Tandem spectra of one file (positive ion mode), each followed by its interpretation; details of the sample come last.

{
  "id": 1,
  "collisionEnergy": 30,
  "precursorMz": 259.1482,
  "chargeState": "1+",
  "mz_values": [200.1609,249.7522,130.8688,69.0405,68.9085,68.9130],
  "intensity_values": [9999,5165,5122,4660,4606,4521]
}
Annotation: Not annotated. It comes off at 14.7 min.

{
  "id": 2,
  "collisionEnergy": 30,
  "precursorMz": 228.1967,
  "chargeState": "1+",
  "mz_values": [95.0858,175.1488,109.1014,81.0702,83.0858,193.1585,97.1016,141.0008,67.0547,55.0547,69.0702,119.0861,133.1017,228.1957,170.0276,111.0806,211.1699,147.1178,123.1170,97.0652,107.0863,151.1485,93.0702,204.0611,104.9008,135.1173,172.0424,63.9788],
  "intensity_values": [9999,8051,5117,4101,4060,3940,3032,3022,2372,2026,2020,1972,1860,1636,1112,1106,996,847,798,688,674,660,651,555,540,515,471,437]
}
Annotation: Ion formula C13H26NO2+; adduct and structure open. Likely class: Fatty Acyls. Estimated probability 1.00. It comes off at 14.8 min.
Assigned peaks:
- 55.0547: C4H7+
- 67.0547: C5H7+
- 69.0702: C5H9+
- 81.0702: C6H9+
- 83.0858: C6H11+
- 93.0702: C7H9+
- 95.0858: C7H11+
- 97.0652: C6H9O+
- 97.1016: C7H13+
- 107.0863: C8H11+
- 109.1014: C8H13+
- 111.0806: C7H11O+
- 119.0861: C9H11+
- 123.1170: C9H15+
- 133.1017: C10H13+ (C3H13NO2 lost)
- 135.1173: C10H15+ (C3H11NO2 lost)
- 147.1178: C11H15+ (C2H11NO2 lost)
- 151.1485: C11H19+ (C2H7NO2 lost)
- 175.1488: C13H19+ (2 H2O + NH3 lost)
- 193.1585: C13H21O+ (H2O + NH3 lost)
- 211.1699: C13H23O2+ (NH3 lost)
- 228.1957: C13H26NO2+ (precursor)

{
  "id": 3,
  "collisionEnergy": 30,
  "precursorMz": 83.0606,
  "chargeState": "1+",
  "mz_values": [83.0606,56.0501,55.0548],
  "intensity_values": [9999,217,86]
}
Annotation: Likely formula C4H6N2 ([M+H]+, ion C4H7N2+). Estimated probability 0.93. It comes off at 14.8 min.
Assigned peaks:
- 56.0501: C3H6N+ (HCN lost)
- 83.0606: C4H7N2+ (precursor)
Ranked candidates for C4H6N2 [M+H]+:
- Fomepizole, Cc1cn[nH]c1 35%
- 4-methylimidazole, Cc1cnc[nH]1 5%
- N-methylpyrazole, Cn1cccn1 4%
- 5-methyl-1H-pyrazole, Cc1ccn[nH]1 3%
- 1-Methylimidazole, Cn1ccnc1 3%
- none of these 50%

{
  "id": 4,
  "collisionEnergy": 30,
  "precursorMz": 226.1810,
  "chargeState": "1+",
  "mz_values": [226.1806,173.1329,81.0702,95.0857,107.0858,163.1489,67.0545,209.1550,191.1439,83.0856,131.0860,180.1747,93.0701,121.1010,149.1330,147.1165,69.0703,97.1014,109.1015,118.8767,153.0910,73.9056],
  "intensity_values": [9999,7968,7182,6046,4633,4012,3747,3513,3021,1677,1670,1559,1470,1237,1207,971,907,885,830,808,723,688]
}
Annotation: Ion formula C13H24NO2+; adduct and structure open. Estimated probability 0.98. It comes off at 14.8 min.
Assigned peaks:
- 67.0545: C5H7+
- 69.0703: C5H9+
- 81.0702: C6H9+
- 83.0856: C6H11+
- 93.0701: C7H9+
- 95.0857: C7H11+
- 97.1014: C7H13+
- 107.0858: C8H11+
- 109.1015: C8H13+
- 121.1010: C9H13+
- 131.0860: C10H11+ (C3H13NO2 lost)
- 147.1165: C11H15+ (C2H9NO2 lost)
- 149.1330: C11H17+ (C2H7NO2 lost)
- 153.0910: C9H13O2+ (C4H11N lost)
- 163.1489: C12H19+ (CH5NO2 lost)
- 173.1329: C13H17+ (2 H2O + NH3 lost)
- 180.1747: C12H22N+ (CH2O2 lost)
- 191.1439: C13H19O+ (H2O + NH3 lost)
- 209.1550: C13H21O2+ (NH3 lost)
- 226.1806: C13H24NO2+ (precursor)

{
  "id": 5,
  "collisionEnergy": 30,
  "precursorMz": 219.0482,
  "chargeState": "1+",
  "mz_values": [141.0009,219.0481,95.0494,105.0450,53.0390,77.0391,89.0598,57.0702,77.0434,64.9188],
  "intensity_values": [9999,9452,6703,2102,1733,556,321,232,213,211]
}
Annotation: Likely formula C12H10O2S ([M+H]+, ion C12H11O2S+). Likely class: Benzene and substituted derivatives. Estimated probability 1.00. It comes off at 14.8 min.
Assigned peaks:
- 53.0390: C4H5+
- 77.0391: C6H5+
- 95.0494: C6H7O+
- 141.0009: C6H5O2S+ (C6H6 lost)
- 219.0481: C12H11O2S+ (precursor)
Ranked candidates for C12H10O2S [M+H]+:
- Diphenylsulfone, O=S(=O)(c1ccccc1)c1ccccc1 47%
- none of these 53%

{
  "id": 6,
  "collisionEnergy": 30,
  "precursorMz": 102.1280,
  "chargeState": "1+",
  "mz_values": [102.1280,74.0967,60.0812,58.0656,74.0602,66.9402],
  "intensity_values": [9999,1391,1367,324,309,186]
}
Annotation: Ion formula C6H16N+; adduct and structure open. Likely class: Organonitrogen compounds. Estimated probability 1.00. It comes off at 14.8 min.
Assigned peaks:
- 58.0656: C3H8N+ (C3H8 lost)
- 60.0812: C3H10N+ (C3H6 lost)
- 74.0967: C4H12N+ (C2H4 lost)
- 102.1280: C6H16N+ (precursor)

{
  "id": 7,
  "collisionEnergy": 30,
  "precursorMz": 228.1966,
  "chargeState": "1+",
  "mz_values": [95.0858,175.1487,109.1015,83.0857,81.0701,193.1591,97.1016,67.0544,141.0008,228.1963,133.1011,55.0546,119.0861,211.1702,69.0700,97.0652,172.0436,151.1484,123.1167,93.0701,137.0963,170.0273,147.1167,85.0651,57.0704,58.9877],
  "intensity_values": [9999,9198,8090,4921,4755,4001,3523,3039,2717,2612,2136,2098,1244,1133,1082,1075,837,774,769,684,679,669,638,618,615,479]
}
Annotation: Ion formula C13H26NO2+; adduct and structure open. Estimated probability 1.00. It comes off at 14.8 min.
Assigned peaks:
- 55.0546: C4H7+
- 57.0704: C4H9+
- 67.0544: C5H7+
- 69.0700: C5H9+
- 81.0701: C6H9+
- 83.0857: C6H11+
- 85.0651: C5H9O+
- 93.0701: C7H9+
- 95.0858: C7H11+
- 97.0652: C6H9O+
- 97.1016: C7H13+
- 109.1015: C8H13+
- 119.0861: C9H11+
- 123.1167: C9H15+
- 133.1011: C10H13+ (C3H13NO2 lost)
- 147.1167: C11H15+ (C2H11NO2 lost)
- 151.1484: C11H19+ (C2H7NO2 lost)
- 175.1487: C13H19+ (2 H2O + NH3 lost)
- 193.1591: C13H21O+ (H2O + NH3 lost)
- 211.1702: C13H23O2+ (NH3 lost)
- 228.1963: C13H26NO2+ (precursor)

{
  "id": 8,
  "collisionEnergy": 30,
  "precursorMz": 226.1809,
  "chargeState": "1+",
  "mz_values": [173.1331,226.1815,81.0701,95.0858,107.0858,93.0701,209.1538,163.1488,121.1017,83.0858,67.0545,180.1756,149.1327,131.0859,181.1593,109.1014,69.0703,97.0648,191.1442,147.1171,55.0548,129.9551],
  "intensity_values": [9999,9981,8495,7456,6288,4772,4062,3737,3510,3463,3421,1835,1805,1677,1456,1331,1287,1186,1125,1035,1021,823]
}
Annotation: Ion formula C13H24NO2+; adduct and structure open. Estimated probability 1.00. It comes off at 14.8 min.
Assigned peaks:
- 55.0548: C4H7+
- 67.0545: C5H7+
- 69.0703: C5H9+
- 81.0701: C6H9+
- 83.0858: C6H11+
- 93.0701: C7H9+
- 95.0858: C7H11+
- 97.0648: C6H9O+
- 107.0858: C8H11+
- 109.1014: C8H13+
- 121.1017: C9H13+
- 131.0859: C10H11+ (C3H13NO2 lost)
- 147.1171: C11H15+ (C2H9NO2 lost)
- 149.1327: C11H17+ (C2H7NO2 lost)
- 163.1488: C12H19+ (CH5NO2 lost)
- 173.1331: C13H17+ (2 H2O + NH3 lost)
- 180.1756: C12H22N+ (CH2O2 lost)
- 181.1593: C12H21O+ (CH3NO lost)
- 191.1442: C13H19O+ (H2O + NH3 lost)
- 209.1538: C13H21O2+ (NH3 lost)
- 226.1815: C13H24NO2+ (precursor)

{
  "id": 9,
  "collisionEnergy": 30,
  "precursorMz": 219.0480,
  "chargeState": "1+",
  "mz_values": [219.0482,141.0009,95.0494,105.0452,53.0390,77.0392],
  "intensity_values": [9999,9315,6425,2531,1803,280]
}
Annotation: Likely formula C12H10O2S ([M+H]+, ion C12H11O2S+). Likely class: Benzene and substituted derivatives. Estimated probability 1.00. It comes off at 14.8 min.
Assigned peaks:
- 53.0390: C4H5+
- 95.0494: C6H7O+
- 141.0009: C6H5O2S+ (C6H6 lost)
- 219.0482: C12H11O2S+ (precursor)
Ranked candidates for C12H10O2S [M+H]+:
- Diphenylsulfone, O=S(=O)(c1ccccc1)c1ccccc1 47%
- none of these 53%

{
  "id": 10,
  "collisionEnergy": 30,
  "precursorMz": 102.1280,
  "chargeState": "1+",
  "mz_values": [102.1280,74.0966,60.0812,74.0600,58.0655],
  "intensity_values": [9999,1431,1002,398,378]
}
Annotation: Ion formula C6H16N+; adduct and structure open. Likely class: Organonitrogen compounds. Estimated probability 1.00. It comes off at 14.8 min.
Assigned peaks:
- 58.0655: C3H8N+ (C3H8 lost)
- 60.0812: C3H10N+ (C3H6 lost)
- 74.0966: C4H12N+ (C2H4 lost)
- 102.1280: C6H16N+ (precursor)

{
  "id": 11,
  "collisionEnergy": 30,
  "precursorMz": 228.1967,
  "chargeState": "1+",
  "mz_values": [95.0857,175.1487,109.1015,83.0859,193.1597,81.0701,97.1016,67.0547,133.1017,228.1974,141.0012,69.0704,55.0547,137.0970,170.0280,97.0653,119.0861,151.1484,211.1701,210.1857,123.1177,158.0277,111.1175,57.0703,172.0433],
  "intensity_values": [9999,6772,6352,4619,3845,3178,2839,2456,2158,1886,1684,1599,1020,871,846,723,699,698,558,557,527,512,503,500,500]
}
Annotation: Ion formula C13H26NO2+; adduct and structure open. Estimated probability 1.00. It comes off at 14.9 min.
Assigned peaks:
- 55.0547: C4H7+
- 57.0703: C4H9+
- 67.0547: C5H7+
- 69.0704: C5H9+
- 81.0701: C6H9+
- 83.0859: C6H11+
- 95.0857: C7H11+
- 97.0653: C6H9O+
- 97.1016: C7H13+
- 109.1015: C8H13+
- 111.1175: C8H15+
- 119.0861: C9H11+
- 123.1177: C9H15+
- 133.1017: C10H13+ (C3H13NO2 lost)
- 151.1484: C11H19+ (C2H7NO2 lost)
- 175.1487: C13H19+ (2 H2O + NH3 lost)
- 193.1597: C13H21O+ (H2O + NH3 lost)
- 210.1857: C13H24NO+ (H2O lost)
- 211.1701: C13H23O2+ (NH3 lost)
- 228.1974: C13H26NO2+ (precursor)

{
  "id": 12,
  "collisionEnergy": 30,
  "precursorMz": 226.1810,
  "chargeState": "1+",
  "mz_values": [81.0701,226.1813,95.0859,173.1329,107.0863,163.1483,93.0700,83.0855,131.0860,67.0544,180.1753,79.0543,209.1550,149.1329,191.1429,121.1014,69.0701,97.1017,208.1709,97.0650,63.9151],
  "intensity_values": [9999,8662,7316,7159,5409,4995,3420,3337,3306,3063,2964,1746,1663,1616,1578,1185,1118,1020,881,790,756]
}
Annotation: Ion formula C13H24NO2+; adduct and structure open. Estimated probability 1.00. It comes off at 14.9 min.
Assigned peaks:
- 67.0544: C5H7+
- 69.0701: C5H9+
- 79.0543: C6H7+
- 81.0701: C6H9+
- 83.0855: C6H11+
- 93.0700: C7H9+
- 95.0859: C7H11+
- 97.0650: C6H9O+
- 97.1017: C7H13+
- 107.0863: C8H11+
- 121.1014: C9H13+
- 131.0860: C10H11+ (C3H13NO2 lost)
- 149.1329: C11H17+ (C2H7NO2 lost)
- 163.1483: C12H19+ (CH5NO2 lost)
- 173.1329: C13H17+ (2 H2O + NH3 lost)
- 180.1753: C12H22N+ (CH2O2 lost)
- 191.1429: C13H19O+ (H2O + NH3 lost)
- 208.1709: C13H22NO+ (H2O lost)
- 209.1550: C13H21O2+ (NH3 lost)
- 226.1813: C13H24NO2+ (precursor)

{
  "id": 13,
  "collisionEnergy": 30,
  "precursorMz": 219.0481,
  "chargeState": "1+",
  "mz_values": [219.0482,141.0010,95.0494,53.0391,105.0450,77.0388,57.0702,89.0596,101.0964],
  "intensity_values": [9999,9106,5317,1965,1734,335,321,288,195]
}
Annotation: Likely formula C12H10O2S ([M+H]+, ion C12H11O2S+). Likely class: Benzene and substituted derivatives. Estimated probability 1.00. It comes off at 14.9 min.
Assigned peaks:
- 53.0391: C4H5+
- 95.0494: C6H7O+
- 141.0010: C6H5O2S+ (C6H6 lost)
- 219.0482: C12H11O2S+ (precursor)
Ranked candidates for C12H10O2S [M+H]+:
- Diphenylsulfone, O=S(=O)(c1ccccc1)c1ccccc1 47%
- none of these 53%

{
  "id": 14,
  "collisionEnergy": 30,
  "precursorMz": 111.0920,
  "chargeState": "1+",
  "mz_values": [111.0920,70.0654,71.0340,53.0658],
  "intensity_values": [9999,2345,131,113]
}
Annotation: Ion formula C6H11N2+; adduct and structure open. Estimated probability 0.99. It comes off at 14.9 min.
Assigned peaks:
- 70.0654: C4H8N+ (C2H3N lost)
- 111.0920: C6H11N2+ (precursor)

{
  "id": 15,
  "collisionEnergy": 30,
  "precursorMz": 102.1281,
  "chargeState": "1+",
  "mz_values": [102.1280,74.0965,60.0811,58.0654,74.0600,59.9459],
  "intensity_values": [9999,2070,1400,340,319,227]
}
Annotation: Ion formula C6H16N+; adduct and structure open. Likely class: Organonitrogen compounds. Estimated probability 1.00. It comes off at 14.9 min.
Assigned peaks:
- 58.0654: C3H8N+ (C3H8 lost)
- 60.0811: C3H10N+ (C3H6 lost)
- 74.0965: C4H12N+ (C2H4 lost)
- 102.1280: C6H16N+ (precursor)

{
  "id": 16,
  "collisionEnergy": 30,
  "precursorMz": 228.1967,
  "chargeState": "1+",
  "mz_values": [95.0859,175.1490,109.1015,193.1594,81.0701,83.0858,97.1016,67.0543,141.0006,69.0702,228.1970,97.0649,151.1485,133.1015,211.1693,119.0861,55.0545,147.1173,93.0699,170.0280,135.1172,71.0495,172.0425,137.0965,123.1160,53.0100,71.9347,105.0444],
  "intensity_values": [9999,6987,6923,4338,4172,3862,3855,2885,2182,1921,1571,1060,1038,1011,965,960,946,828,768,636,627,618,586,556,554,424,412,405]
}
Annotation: Ion formula C13H26NO2+; adduct and structure open. Estimated probability 1.00. It comes off at 14.9 min.
Assigned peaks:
- 55.0545: C4H7+
- 67.0543: C5H7+
- 69.0702: C5H9+
- 71.0495: C4H7O+
- 81.0701: C6H9+
- 83.0858: C6H11+
- 93.0699: C7H9+
- 95.0859: C7H11+
- 97.0649: C6H9O+
- 97.1016: C7H13+
- 109.1015: C8H13+
- 119.0861: C9H11+
- 133.1015: C10H13+ (C3H13NO2 lost)
- 135.1172: C10H15+ (C3H11NO2 lost)
- 147.1173: C11H15+ (C2H11NO2 lost)
- 151.1485: C11H19+ (C2H7NO2 lost)
- 175.1490: C13H19+ (2 H2O + NH3 lost)
- 193.1594: C13H21O+ (H2O + NH3 lost)
- 211.1693: C13H23O2+ (NH3 lost)
- 228.1970: C13H26NO2+ (precursor)

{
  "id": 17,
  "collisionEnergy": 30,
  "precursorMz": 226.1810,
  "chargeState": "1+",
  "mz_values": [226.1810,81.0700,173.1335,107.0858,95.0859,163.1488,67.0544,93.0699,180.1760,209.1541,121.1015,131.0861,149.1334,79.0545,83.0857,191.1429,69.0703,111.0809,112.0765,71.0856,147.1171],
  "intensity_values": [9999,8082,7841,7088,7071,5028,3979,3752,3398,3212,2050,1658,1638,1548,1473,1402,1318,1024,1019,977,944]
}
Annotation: Ion formula C13H24NO2+; adduct and structure open. Estimated probability 0.99. It comes off at 14.9 min.
Assigned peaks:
- 67.0544: C5H7+
- 69.0703: C5H9+
- 71.0856: C5H11+
- 79.0545: C6H7+
- 81.0700: C6H9+
- 83.0857: C6H11+
- 93.0699: C7H9+
- 95.0859: C7H11+
- 107.0858: C8H11+
- 111.0809: C7H11O+
- 112.0765: C6H10NO+
- 121.1015: C9H13+
- 131.0861: C10H11+ (C3H13NO2 lost)
- 147.1171: C11H15+ (C2H9NO2 lost)
- 149.1334: C11H17+ (C2H7NO2 lost)
- 163.1488: C12H19+ (CH5NO2 lost)
- 173.1335: C13H17+ (2 H2O + NH3 lost)
- 180.1760: C12H22N+ (CH2O2 lost)
- 191.1429: C13H19O+ (H2O + NH3 lost)
- 209.1541: C13H21O2+ (NH3 lost)
- 226.1810: C13H24NO2+ (precursor)

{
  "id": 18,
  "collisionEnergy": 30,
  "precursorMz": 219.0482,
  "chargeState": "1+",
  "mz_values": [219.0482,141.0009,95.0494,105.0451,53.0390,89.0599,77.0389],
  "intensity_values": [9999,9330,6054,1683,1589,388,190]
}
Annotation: Likely formula C12H10O2S ([M+H]+, ion C12H11O2S+). Likely class: Benzene and substituted derivatives. Estimated probability 1.00. It comes off at 14.9 min.
Assigned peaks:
- 53.0390: C4H5+
- 95.0494: C6H7O+
- 141.0009: C6H5O2S+ (C6H6 lost)
- 219.0482: C12H11O2S+ (precursor)
Ranked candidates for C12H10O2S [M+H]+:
- Diphenylsulfone, O=S(=O)(c1ccccc1)c1ccccc1 47%
- none of these 53%

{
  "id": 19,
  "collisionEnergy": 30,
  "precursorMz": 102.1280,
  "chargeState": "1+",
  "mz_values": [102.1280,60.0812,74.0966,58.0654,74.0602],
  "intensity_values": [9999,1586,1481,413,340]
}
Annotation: Ion formula C6H16N+; adduct and structure open. Likely class: Organonitrogen compounds. Estimated probability 1.00. It comes off at 14.9 min.
Assigned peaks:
- 58.0654: C3H8N+ (C3H8 lost)
- 60.0812: C3H10N+ (C3H6 lost)
- 74.0966: C4H12N+ (C2H4 lost)
- 102.1280: C6H16N+ (precursor)

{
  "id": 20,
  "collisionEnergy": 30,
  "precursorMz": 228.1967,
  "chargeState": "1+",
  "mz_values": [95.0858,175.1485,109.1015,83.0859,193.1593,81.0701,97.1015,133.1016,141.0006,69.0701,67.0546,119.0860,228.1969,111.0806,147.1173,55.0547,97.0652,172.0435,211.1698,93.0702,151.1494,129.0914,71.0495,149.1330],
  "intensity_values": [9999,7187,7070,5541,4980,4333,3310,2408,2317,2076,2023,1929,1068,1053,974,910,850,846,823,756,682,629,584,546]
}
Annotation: Ion formula C13H26NO2+; adduct and structure open. Likely class: Fatty Acyls. Estimated probability 1.00. It comes off at 15.0 min.
Assigned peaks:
- 55.0547: C4H7+
- 67.0546: C5H7+
- 69.0701: C5H9+
- 71.0495: C4H7O+
- 81.0701: C6H9+
- 83.0859: C6H11+
- 93.0702: C7H9+
- 95.0858: C7H11+
- 97.0652: C6H9O+
- 97.1015: C7H13+
- 109.1015: C8H13+
- 111.0806: C7H11O+
- 119.0860: C9H11+
- 129.0914: C7H13O2+ (C6H13N lost)
- 133.1016: C10H13+ (C3H13NO2 lost)
- 147.1173: C11H15+ (C2H11NO2 lost)
- 149.1330: C11H17+ (C2H9NO2 lost)
- 151.1494: C11H19+ (C2H7NO2 lost)
- 175.1485: C13H19+ (2 H2O + NH3 lost)
- 193.1593: C13H21O+ (H2O + NH3 lost)
- 211.1698: C13H23O2+ (NH3 lost)
- 228.1969: C13H26NO2+ (precursor)

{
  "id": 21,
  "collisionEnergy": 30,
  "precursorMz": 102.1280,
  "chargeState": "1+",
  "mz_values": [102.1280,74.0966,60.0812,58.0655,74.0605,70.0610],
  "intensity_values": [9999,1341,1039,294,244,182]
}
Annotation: Ion formula C6H16N+; adduct and structure open. Likely class: Organonitrogen compounds. Estimated probability 1.00. It comes off at 15.0 min.
Assigned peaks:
- 58.0655: C3H8N+ (C3H8 lost)
- 60.0812: C3H10N+ (C3H6 lost)
- 74.0966: C4H12N+ (C2H4 lost)
- 102.1280: C6H16N+ (precursor)

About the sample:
Organism: Homo sapiens
MS platform: Thermo Q Exactive Plus Orbitrap
Study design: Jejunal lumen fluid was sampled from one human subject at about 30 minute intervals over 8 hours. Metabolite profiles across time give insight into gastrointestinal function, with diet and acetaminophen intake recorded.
This injection: material: jejunum lumen supernatant; time: time point 3; method: HILIC, positive mode; factor: Time point 3
Study: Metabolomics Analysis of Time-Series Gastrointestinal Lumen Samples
